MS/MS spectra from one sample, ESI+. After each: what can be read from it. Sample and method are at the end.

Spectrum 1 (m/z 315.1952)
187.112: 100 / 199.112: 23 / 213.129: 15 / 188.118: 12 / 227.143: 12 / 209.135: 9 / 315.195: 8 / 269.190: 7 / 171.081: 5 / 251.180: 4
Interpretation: Level 2: 1,4a-dimethyl-9-oxo-7-propan-2-yl-3,4,10,10a-tetrahydro-2H-phenanthrene-1-carboxylic acid | C20H26O3 | [M+H]+ | CC(C)c1ccc2c(c1)C(=O)CC1C(C)(C(=O)O)CCCC21C. Retention time: 6.3 min.
Fragment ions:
171.081 C12H11O+ (loss of C8H16O2)
187.112 C13H15O+ (loss of C7H12O2)
199.112 C14H15O+ (loss of C6H12O2)
227.143 C16H19O+ (loss of C4H8O2)
251.180 C19H23+ (loss of CH2O2 + H2O)
269.190 C19H25O+ (loss of CH2O2)
315.195 C20H27O3+ precursor

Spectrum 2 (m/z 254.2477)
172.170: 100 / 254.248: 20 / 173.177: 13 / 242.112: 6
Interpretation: Ion formula C16H32NO+; adduct and structure open. Estimated probability 0.98. Retention time: 7.0 min.
Structure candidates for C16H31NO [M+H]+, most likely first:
N-cyclohexyldecanamide, CCCCCCCCCC(=O)NC1CCCCC1: 0.13
something else: 0.87
Fragment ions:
172.170 C10H22NO+ (loss of C6H10)
254.248 C16H32NO+ precursor

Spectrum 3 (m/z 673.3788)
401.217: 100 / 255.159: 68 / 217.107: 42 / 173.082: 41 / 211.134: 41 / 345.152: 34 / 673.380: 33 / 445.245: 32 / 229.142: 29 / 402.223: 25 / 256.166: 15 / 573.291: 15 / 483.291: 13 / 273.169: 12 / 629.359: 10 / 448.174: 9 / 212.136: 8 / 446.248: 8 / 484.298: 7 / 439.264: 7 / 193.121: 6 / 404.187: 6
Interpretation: Ion formula C34H57O13+; adduct and structure open. This ion alone may not settle the call. Estimated probability 0.95. Retention time: 7.2 min.
Fragment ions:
217.107 C10H17O5+
255.159 C14H23O4+
273.169 C14H25O5+
345.152 C16H25O8+
401.217 C20H33O8+
402.223 C20H34O8+•
445.245 C22H37O9+
573.291 C28H45O12+ (loss of C6H12O)
673.380 C34H57O13+ precursor

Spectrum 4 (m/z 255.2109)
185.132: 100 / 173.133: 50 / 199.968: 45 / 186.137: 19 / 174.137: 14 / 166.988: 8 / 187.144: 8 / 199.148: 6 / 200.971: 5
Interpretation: Ion formula C19H27+; adduct and structure open. Possibly formed in the source. Estimated probability 0.90. Retention time: 7.2 min.
Fragment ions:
173.133 C13H17+ (loss of C6H10)
185.132 C14H17+ (loss of C5H10)
199.148 C15H19+ (loss of C4H8)

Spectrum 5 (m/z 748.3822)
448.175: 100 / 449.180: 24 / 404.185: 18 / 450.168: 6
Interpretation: Unknown. Retention time: 7.3 min.

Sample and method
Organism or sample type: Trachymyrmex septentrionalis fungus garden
Acquired on: maXis
Sample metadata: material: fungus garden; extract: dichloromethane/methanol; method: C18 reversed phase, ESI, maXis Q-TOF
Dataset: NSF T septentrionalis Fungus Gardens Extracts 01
